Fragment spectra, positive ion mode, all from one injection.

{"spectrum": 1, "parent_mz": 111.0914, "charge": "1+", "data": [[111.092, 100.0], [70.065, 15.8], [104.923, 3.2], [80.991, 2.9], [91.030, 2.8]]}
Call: Composition C6H11N2+; not identified further. Observed at 2.7 min. Collision energy 50.
Peak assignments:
- 70.065 C4H8N+
- 111.092 C6H11N2+ (precursor)

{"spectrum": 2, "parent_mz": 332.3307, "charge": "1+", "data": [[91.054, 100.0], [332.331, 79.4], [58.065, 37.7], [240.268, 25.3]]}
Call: [M]+ of C23H42N: Benzyl-dimethyl-tetradecylammonium, CCCCCCCCCCCCCC[N+](C)(C)Cc1ccccc1, or an isomer much like it. Class: Benzene and substituted derivatives. Observed at 2.8 min. Collision energy 50.
Peak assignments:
- 58.065 C3H8N+
- 91.054 C7H7+
- 240.268 C16H34N+
- 332.331 C23H42N+ (precursor)
Structure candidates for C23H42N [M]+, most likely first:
- Benzyl-dimethyl-tetradecylammonium, CCCCCCCCCCCCCC[N+](C)(C)Cc1ccccc1: 97%
- other: 3%

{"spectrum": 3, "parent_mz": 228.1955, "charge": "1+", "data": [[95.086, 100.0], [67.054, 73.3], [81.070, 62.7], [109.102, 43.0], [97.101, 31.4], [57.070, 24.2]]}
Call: Composition C13H26NO2+; not identified further. Observed at 2.7 min. Collision energy 50.
Peak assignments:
- 57.070 C4H9+
- 67.054 C5H7+
- 81.070 C6H9+
- 95.086 C7H11+
- 97.101 C7H13+
- 109.102 C8H13+

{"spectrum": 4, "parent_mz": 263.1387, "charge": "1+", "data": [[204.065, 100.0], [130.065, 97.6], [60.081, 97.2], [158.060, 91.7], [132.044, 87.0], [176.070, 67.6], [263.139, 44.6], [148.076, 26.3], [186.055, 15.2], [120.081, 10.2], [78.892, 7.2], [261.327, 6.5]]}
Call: Composition C14H19N2O3+; not identified further. Observed at 2.8 min. Collision energy 50.
Peak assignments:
- 60.081 C3H10N+
- 120.081 C8H10N+
- 130.065 C9H8N+
- 132.044 C8H6NO+
- 148.076 C9H10NO+
- 158.060 C10H8NO+
- 176.070 C10H10NO2+
- 186.055 C11H8NO2+
- 204.065 C11H10NO3+
- 263.139 C14H19N2O3+ (precursor)
Structure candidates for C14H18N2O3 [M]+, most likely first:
- C[N+](C)(C)C(Cc1c[nH]c2ccc(O)cc12)C(=O)[O-]: 30%
- other: 70%

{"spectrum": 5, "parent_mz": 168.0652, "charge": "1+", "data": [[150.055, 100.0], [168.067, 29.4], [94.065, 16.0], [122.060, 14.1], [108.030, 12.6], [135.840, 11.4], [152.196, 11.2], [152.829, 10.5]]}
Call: Ion C8H10NO3+, likely [M+H]+ of C8H9NO3; structure open. Observed at 2.7 min. Collision energy 50.
Peak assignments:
- 94.065 C6H8N+
- 122.060 C7H8NO+
- 150.055 C8H8NO2+
- 168.067 C8H10NO3+ (precursor)
Structure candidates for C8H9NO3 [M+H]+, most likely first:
- Pyridoxal, Cc1ncc(CO)c(C=O)c1O: 14%
- other: 86%

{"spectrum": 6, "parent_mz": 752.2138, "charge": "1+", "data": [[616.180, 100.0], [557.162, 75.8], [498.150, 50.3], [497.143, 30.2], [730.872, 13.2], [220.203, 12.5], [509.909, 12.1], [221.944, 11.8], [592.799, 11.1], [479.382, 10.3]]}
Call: Not annotated. Observed at 2.8 min. Collision energy 50.

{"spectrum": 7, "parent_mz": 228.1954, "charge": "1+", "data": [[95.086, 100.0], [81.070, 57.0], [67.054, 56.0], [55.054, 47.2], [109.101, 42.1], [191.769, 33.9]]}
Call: Composition C13H26NO2+; not identified further. Observed at 2.7 min. Collision energy 50.
Peak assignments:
- 55.054 C4H7+
- 67.054 C5H7+
- 81.070 C6H9+
- 95.086 C7H11+
- 109.101 C8H13+

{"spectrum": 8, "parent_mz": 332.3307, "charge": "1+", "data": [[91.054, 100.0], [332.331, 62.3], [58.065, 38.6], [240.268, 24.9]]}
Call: [M]+ of C23H42N: Benzyl-dimethyl-tetradecylammonium, CCCCCCCCCCCCCC[N+](C)(C)Cc1ccccc1, or an isomer much like it. Class: Benzene and substituted derivatives. Observed at 2.7 min. Collision energy 50.
Peak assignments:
- 58.065 C3H8N+
- 91.054 C7H7+
- 240.268 C16H34N+
- 332.331 C23H42N+ (precursor)
Structure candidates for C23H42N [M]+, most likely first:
- Benzyl-dimethyl-tetradecylammonium, CCCCCCCCCCCCCC[N+](C)(C)Cc1ccccc1: 97%
- other: 3%

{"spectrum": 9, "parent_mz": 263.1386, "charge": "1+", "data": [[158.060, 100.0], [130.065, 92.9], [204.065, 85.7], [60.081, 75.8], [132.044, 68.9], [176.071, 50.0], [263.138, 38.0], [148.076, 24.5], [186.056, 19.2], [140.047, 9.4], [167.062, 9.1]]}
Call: Composition C14H19N2O3+; not identified further. Observed at 2.7 min. Collision energy 50.
Peak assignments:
- 60.081 C3H10N+
- 130.065 C9H8N+
- 132.044 C8H6NO+
- 148.076 C9H10NO+
- 158.060 C10H8NO+
- 176.071 C10H10NO2+
- 204.065 C11H10NO3+
- 263.138 C14H19N2O3+ (precursor)

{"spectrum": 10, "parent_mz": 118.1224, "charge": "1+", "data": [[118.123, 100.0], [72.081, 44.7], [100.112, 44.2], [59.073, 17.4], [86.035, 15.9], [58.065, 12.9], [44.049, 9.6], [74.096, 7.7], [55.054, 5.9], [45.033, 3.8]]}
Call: Level 3: C6H15NO | [M+H]+ | N,N-Diethylethanolamine or isomer | C(CO)N(CC)CC The isomer CCCNCCCO fits about as well. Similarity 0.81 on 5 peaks. Observed at 2.8 min. Collision energy 50.
Peak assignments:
- 44.049 C2H6N+
- 45.033 C2H5O+
- 72.081 C4H10N+
- 74.096 C4H12N+
- 100.112 C6H14N+
- 118.123 C6H16NO+ (precursor)

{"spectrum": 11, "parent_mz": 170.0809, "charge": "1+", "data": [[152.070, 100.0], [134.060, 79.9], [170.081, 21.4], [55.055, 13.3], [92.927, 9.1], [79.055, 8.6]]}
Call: Ion C8H12NO3+, likely [M+H]+ of C8H11NO3; structure open. Observed at 2.7 min. Collision energy 50.
Peak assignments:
- 55.055 C4H7+
- 79.055 C6H7+
- 134.060 C8H8NO+
- 152.070 C8H10NO2+
- 170.081 C8H12NO3+ (precursor)
Structure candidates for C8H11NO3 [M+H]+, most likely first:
- pyridoxine, Cc1ncc(CO)c(CO)c1O: 47%
- Norepinephrine, NCC(O)c1ccc(O)c(O)c1: 3%
- other: 50%

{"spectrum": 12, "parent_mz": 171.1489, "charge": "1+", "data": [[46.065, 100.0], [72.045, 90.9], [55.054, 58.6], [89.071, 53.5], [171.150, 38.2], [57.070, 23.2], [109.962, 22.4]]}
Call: Best structure, with high confidence: 3-Cyclohexyl-1,1-dimethylurea, CN(C)C(=O)NC1CCCCC1 (C9H18N2O, [M+H]+). Observed at 2.8 min. Collision energy 50.
Peak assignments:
- 46.065 C2H8N+
- 55.054 C4H7+
- 57.070 C4H9+
- 72.045 C3H6NO+
- 89.071 C3H9N2O+
- 171.150 C9H19N2O+ (precursor)
Structure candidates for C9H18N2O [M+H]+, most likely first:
- 3-Cyclohexyl-1,1-dimethylurea, CN(C)C(=O)NC1CCCCC1: 90%
- other: 10%

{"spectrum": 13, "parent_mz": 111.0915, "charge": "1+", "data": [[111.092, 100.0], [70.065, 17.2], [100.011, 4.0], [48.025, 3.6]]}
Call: Composition C6H11N2+; not identified further. Observed at 2.7 min. Collision energy 50.
Peak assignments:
- 70.065 C4H8N+
- 111.092 C6H11N2+ (precursor)

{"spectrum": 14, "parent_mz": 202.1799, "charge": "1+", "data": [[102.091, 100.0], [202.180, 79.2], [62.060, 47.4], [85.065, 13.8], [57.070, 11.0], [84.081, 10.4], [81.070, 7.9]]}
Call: Level 2: 4-Hydroxy-1-(2-hydroxyethyl)-2,2,6,6-tetramethylpiperidine | C11H23NO2 | [M+H]+ | CC1(C)CC(O)CC(C)(C)N1CCO. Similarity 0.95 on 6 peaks. Observed at 2.8 min. Collision energy 50.
Peak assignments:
- 57.070 C4H9+
- 62.060 C2H8NO+
- 81.070 C6H9+
- 84.081 C5H10N+ tetrahydropyridinium (piperidine type)
- 85.065 C5H9O+
- 102.091 C5H12NO+
- 202.180 C11H24NO2+ (precursor)

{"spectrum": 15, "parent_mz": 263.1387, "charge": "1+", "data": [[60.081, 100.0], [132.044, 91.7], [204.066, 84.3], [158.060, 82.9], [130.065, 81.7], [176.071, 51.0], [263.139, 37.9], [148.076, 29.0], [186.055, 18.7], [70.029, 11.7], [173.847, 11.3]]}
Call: Composition C14H19N2O3+; not identified further. Observed at 2.7 min. Collision energy 50.
Peak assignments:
- 60.081 C3H10N+
- 70.029 C3H4NO+
- 130.065 C9H8N+
- 132.044 C8H6NO+
- 148.076 C9H10NO+
- 158.060 C10H8NO+
- 176.071 C10H10NO2+
- 186.055 C11H8NO2+
- 204.066 C11H10NO3+
- 263.139 C14H19N2O3+ (precursor)

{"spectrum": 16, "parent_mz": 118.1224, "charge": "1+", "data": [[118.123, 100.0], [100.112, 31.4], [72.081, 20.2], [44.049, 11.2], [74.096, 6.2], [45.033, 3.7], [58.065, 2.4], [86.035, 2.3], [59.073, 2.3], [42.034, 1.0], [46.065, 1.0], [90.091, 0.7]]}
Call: Putatively N,N-Diethylethanolamine (C6H15NO, [M+H]+): CCN(CC)CCO. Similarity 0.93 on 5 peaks. Observed at 2.7 min. Collision energy 50.
Peak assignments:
- 44.049 C2H6N+
- 45.033 C2H5O+
- 72.081 C4H10N+
- 74.096 C4H12N+
- 100.112 C6H14N+
- 118.123 C6H16NO+ (precursor)

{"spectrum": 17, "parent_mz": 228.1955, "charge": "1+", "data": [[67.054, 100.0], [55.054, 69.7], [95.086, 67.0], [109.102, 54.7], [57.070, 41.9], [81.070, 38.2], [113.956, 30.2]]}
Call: Composition C13H26NO2+; not identified further. Observed at 2.8 min. Collision energy 50.
Peak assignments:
- 55.054 C4H7+
- 57.070 C4H9+
- 67.054 C5H7+
- 81.070 C6H9+
- 95.086 C7H11+
- 109.102 C8H13+

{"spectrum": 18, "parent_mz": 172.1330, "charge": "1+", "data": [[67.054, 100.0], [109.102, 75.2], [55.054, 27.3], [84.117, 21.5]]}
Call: Composition C9H18NO2+; not identified further. Observed at 2.8 min. Collision energy 50.
Peak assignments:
- 55.054 C4H7+
- 67.054 C5H7+
- 109.102 C8H13+

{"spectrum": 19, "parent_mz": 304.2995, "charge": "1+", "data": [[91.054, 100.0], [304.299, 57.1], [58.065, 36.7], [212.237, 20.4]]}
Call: [M]+ of C21H38N: Benzododecinium, CCCCCCCCCCCC[N+](C)(C)Cc1ccccc1, or an isomer much like it. Observed at 2.7 min. Collision energy 50.
Peak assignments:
- 58.065 C3H8N+
- 91.054 C7H7+
- 212.237 C14H30N+
- 304.299 C21H38N+ (precursor)
Structure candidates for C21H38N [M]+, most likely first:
- Benzododecinium, CCCCCCCCCCCC[N+](C)(C)Cc1ccccc1: 97%
- other: 3%

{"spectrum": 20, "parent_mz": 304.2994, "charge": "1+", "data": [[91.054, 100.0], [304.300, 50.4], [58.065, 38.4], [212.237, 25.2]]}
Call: Composition C21H38N+; not identified further. Class: Benzene and substituted derivatives. Observed at 2.8 min. Collision energy 50.
Peak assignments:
- 58.065 C3H8N+
- 91.054 C7H7+
- 212.237 C14H30N+
- 304.300 C21H38N+ (precursor)

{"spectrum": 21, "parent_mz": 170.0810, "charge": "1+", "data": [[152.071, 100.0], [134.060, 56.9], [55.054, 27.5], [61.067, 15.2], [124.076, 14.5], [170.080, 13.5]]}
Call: Ion C8H12NO3+, likely [M+H]+ of C8H11NO3; structure open. Observed at 2.8 min. Collision energy 50.
Peak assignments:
- 55.054 C4H7+
- 124.076 C7H10NO+
- 134.060 C8H8NO+
- 152.071 C8H10NO2+
- 170.080 C8H12NO3+ (precursor)
Structure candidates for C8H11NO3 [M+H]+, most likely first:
- pyridoxine, Cc1ncc(CO)c(CO)c1O: 37%
- other: 63%

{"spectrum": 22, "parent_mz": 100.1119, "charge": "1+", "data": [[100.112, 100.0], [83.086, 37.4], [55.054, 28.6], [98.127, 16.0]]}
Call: Composition C6H14N+; not identified further. Observed at 2.8 min. Collision energy 50.
Peak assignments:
- 55.054 C4H7+
- 83.086 C6H11+
- 100.112 C6H14N+ (precursor)

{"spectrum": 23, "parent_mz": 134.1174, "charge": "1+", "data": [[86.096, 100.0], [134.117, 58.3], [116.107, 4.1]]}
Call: Composition C6H16NO2+; not identified further. Observed at 2.7 min. Collision energy 50.
Peak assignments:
- 86.096 C5H12N+
- 116.107 C6H14NO+
- 134.117 C6H16NO2+ (precursor)

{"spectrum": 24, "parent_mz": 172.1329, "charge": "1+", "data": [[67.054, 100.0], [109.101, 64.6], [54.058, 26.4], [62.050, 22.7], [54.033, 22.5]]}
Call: Composition C9H18NO2+; not identified further. Observed at 2.7 min. Collision energy 50.
Peak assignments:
- 67.054 C5H7+
- 109.101 C8H13+

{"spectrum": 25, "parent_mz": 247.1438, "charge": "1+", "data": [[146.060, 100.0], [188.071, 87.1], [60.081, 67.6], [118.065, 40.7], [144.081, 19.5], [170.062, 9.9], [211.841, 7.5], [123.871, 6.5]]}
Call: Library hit: Hypaphorine; C14H18N2O2; [M+H]+; c1cccc2[nH]cc(CC(C(=O)[O-])[N+](C)(C)C)c12. Stereochemistry is not determined. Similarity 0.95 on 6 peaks. Observed at 2.8 min. Collision energy 50.
Peak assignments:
- 60.081 C3H10N+ protonated trimethylamine
- 118.065 C8H8N+ (*c1c[nH]c2ccccc12)
- 144.081 C10H10N+
- 146.060 C9H8NO+
- 188.071 C11H10NO2+

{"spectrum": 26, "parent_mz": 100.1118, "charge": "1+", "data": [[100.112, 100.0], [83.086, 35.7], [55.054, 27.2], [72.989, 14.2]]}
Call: Composition C6H14N+; not identified further. Observed at 2.7 min. Collision energy 50.
Peak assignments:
- 55.054 C4H7+
- 83.086 C6H11+
- 100.112 C6H14N+ (precursor)

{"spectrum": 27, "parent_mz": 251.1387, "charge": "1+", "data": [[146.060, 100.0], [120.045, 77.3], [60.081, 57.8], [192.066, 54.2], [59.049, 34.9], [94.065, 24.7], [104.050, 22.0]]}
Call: Composition C13H19N2O3+; not identified further. Observed at 2.7 min. Collision energy 50.
Peak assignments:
- 59.049 C3H7O+
- 60.081 C3H10N+
- 94.065 C6H8N+
- 120.045 C7H6NO+
- 146.060 C9H8NO+
- 192.066 C10H10NO3+

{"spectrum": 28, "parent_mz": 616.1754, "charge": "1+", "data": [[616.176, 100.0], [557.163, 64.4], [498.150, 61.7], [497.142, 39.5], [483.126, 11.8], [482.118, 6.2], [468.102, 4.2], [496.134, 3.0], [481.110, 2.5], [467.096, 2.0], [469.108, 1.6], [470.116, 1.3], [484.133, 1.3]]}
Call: Unknown. Observed at 2.7 min. Collision energy 50.

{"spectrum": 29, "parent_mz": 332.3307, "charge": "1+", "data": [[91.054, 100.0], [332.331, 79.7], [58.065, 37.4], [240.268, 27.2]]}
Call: [M]+ of C23H42N: Benzyl-dimethyl-tetradecylammonium, CCCCCCCCCCCCCC[N+](C)(C)Cc1ccccc1, or an isomer much like it. Class: Benzene and substituted derivatives. Observed at 2.8 min. Collision energy 50.
Peak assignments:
- 58.065 C3H8N+
- 91.054 C7H7+
- 240.268 C16H34N+
- 332.331 C23H42N+ (precursor)
Structure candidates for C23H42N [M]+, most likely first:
- Benzyl-dimethyl-tetradecylammonium, CCCCCCCCCCCCCC[N+](C)(C)Cc1ccccc1: 97%
- other: 3%

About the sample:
Mass spectrometer: Thermo Orbitrap Exploris 240
Sample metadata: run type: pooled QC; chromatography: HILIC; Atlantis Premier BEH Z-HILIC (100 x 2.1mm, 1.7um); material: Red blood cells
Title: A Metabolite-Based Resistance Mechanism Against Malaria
